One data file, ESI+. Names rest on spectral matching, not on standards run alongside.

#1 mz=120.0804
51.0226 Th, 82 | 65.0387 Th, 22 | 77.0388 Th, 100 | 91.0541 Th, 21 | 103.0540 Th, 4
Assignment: Composition C8H10N+; not identified further. Estimated probability 1.00. It comes off at 1.5 min.
Peaks:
91.0541 C7H7+
77.0388 C6H5+
65.0387 C5H5+
51.0226 C4H3+

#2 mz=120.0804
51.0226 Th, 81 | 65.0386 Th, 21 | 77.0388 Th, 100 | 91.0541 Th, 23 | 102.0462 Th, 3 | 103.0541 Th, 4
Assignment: Composition C8H10N+; not identified further. Estimated probability 1.00. It comes off at 1.5 min.
Peaks:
103.0541 C8H7+
91.0541 C7H7+
77.0388 C6H5+
65.0386 C5H5+
51.0226 C4H3+

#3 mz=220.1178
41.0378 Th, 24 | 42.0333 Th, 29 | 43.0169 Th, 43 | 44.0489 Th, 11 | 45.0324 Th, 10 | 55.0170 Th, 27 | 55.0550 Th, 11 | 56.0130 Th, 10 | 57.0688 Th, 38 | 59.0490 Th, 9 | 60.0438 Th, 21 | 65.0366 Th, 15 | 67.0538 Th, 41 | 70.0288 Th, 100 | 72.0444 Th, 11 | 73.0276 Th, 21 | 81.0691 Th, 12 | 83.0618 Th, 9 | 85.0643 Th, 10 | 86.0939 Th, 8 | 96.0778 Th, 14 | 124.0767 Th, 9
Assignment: Formula C9H17NO5, ion [M+H]+. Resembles pantothenic acid (CC(C)(CO)C(O)C(=O)NCCC(=O)O) but not peak for peak; possibly an isomer. It comes off at 1.5 min.
Peaks:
72.0444 C3H6NO+
70.0288 C3H4NO+
67.0538 C5H7+
59.0490 C3H7O+
57.0688 C4H9+
56.0130 C2H2NO+
55.0550 C4H7+
55.0170 C3H3O+
45.0324 C2H5O+
43.0169 C2H3O+
42.0333 C2H4N+
41.0378 C3H5+

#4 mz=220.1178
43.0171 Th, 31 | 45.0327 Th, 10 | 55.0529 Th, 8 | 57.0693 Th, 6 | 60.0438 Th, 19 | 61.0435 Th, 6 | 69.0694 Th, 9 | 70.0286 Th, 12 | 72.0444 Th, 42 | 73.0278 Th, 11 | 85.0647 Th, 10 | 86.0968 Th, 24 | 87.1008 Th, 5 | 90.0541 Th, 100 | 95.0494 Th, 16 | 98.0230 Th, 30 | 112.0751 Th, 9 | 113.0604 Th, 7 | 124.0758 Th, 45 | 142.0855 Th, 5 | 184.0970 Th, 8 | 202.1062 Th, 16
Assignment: Neutral formula C9H17NO5 ([M+H]+); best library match pantothenic acid, SMILES CC(C)(CO)C(O)C(=O)NCCC(=O)O. It comes off at 1.5 min.
Peaks:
202.1062 C9H16NO4+
184.0970 C9H14NO3+
142.0855 C7H12NO2+
124.0758 C7H10NO+
113.0604 C6H9O2+
112.0751 C6H10NO+
98.0230 C4H4NO2+
95.0494 C6H7O+
90.0541 C3H8NO2+
86.0968 C5H12N+
85.0647 C5H9O+
73.0278 C3H5O2+
72.0444 C3H6NO+
70.0286 C3H4NO+
69.0694 C5H9+
57.0693 C4H9+
45.0327 C2H5O+
43.0171 C2H3O+

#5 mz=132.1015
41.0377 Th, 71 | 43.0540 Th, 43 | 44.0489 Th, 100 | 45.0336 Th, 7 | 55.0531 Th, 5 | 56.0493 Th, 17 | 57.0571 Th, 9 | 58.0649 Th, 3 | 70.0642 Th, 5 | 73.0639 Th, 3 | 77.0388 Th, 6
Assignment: Composition C6H14NO2+; not identified further. Possibly formed in the source. Estimated probability 1.00. It comes off at 1.5 min.
Peaks:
70.0642 C4H8N+
56.0493 C3H6N+
55.0531 C4H7+
45.0336 C2H5O+
44.0489 C2H6N+
43.0540 C3H7+
41.0377 C3H5+

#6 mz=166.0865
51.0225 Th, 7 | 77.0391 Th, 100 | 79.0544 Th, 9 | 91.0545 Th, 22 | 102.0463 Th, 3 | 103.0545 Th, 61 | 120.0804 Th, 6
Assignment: Phenylalanine, C9H11NO2, [M+H]+, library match (level 2). SMILES c1ccc(CC(N)C(=O)O)cc1. It comes off at 1.5 min.
Peaks:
120.0804 C8H10N+ phenylalanine immonium
103.0545 C8H7+
91.0545 C7H7+ benzyl/tropylium
79.0544 C6H7+ (piece *c1ccccc1)
77.0391 C6H5+ phenyl
51.0225 C4H3+

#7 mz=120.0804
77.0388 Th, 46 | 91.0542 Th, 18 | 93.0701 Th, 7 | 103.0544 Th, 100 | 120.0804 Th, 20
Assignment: Composition C8H10N+; not identified further. Estimated probability 1.00. It comes off at 1.5 min.
Peaks:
120.0804 C8H10N+ precursor
103.0544 C8H7+
93.0701 C7H9+
91.0542 C7H7+
77.0388 C6H5+

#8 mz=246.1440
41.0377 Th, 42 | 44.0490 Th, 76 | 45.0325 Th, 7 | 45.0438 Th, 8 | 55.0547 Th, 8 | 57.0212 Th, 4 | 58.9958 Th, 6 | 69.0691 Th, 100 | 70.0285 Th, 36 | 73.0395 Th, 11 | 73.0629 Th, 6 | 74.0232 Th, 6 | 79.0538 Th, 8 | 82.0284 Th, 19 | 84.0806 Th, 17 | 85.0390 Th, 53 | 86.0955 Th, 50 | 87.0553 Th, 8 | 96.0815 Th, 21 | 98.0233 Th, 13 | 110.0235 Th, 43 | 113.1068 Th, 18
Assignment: Likely formula C10H19N3O4 ([M+H]+, ion C10H20N3O4+). Estimated probability 0.98. It comes off at 1.5 min.
Peaks:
113.1068 C6H13N2+
110.0235 C5H4NO2+
98.0233 C4H4NO2+
96.0815 C6H10N+
87.0553 C3H7N2O+
86.0955 C5H12N+
85.0390 C3H5N2O+
84.0806 C5H10N+
82.0284 C4H4NO+
79.0538 C6H7+
74.0232 C2H4NO2+
73.0395 C2H5N2O+
70.0285 C3H4NO+
69.0691 C5H9+
55.0547 C4H7+
45.0325 C2H5O+
44.0490 C2H6N+
41.0377 C3H5+

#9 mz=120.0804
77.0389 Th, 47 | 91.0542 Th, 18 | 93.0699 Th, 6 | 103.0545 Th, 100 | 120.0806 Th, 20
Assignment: Composition C8H10N+; not identified further. Estimated probability 1.00. It comes off at 1.5 min.
Peaks:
120.0806 C8H10N+ precursor
103.0545 C8H7+
93.0699 C7H9+
91.0542 C7H7+
77.0389 C6H5+

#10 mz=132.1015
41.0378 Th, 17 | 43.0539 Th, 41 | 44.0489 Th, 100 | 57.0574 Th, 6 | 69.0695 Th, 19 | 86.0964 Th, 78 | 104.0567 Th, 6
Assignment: Composition C6H14NO2+; not identified further. Possibly formed in the source. Estimated probability 1.00. It comes off at 1.5 min.
Peaks:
86.0964 C5H12N+
69.0695 C5H9+
44.0489 C2H6N+
43.0539 C3H7+
41.0378 C3H5+

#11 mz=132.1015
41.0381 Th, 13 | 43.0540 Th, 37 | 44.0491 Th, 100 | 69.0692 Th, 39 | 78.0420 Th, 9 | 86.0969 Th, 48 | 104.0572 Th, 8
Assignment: Composition C6H14NO2+; not identified further. Possibly formed in the source. Estimated probability 1.00. It comes off at 1.5 min.
Peaks:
86.0969 C5H12N+
69.0692 C5H9+
44.0491 C2H6N+
43.0540 C3H7+
41.0381 C3H5+

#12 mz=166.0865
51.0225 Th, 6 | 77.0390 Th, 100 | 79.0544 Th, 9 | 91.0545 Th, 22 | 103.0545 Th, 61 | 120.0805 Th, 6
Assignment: Putatively Phenylalanine (C9H11NO2, [M+H]+): C(N)(Cc1ccccc1)C(=O)O. It comes off at 1.5 min.
Peaks:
120.0805 C8H10N+ phenylalanine immonium
103.0545 C8H7+
91.0545 C7H7+ benzyl/tropylium
79.0544 C6H7+ (piece *c1ccccc1)
77.0390 C6H5+ phenyl
51.0225 C4H3+

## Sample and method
Species: Penicillium atrosanguineum
MS platform: 6545 Q-TOF LC/MS
Study design: Penicillium atrosanguineum was grown on various growth media and carbon sources to find what triggers production of the radical phoenicin. Extracts were analysed by LC-MS and molecular networking.
Preparation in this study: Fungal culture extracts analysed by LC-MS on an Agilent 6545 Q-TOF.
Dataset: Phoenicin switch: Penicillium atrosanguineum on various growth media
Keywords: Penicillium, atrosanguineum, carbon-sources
